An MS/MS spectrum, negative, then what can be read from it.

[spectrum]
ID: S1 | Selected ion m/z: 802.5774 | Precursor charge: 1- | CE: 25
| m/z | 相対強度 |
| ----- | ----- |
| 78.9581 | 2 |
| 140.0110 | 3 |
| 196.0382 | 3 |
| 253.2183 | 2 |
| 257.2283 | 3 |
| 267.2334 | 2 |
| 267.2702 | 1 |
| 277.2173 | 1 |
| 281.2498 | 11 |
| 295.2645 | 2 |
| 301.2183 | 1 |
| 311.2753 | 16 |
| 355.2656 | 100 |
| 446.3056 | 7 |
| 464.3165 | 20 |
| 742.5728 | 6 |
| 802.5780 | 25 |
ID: Ion formula C47H81NO7P-; adduct and structure open. Class: Glycerophospholipids. Eluted at 711 s.
Peak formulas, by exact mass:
  281.2498: C18H33O2-
  311.2753: C23H35-
  355.2656: C24H35O2-
  446.3056: C23H45NO5P-
  464.3165: C23H47NO6P-
  802.5780: C47H81NO7P- precursor

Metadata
Organism or sample type: Homo sapiens
MS platform: ABI Sciex 6600 TripleTOF
Strain: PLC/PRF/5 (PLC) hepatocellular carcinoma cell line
Material: Cultured cells
Genotype: wild type
Sample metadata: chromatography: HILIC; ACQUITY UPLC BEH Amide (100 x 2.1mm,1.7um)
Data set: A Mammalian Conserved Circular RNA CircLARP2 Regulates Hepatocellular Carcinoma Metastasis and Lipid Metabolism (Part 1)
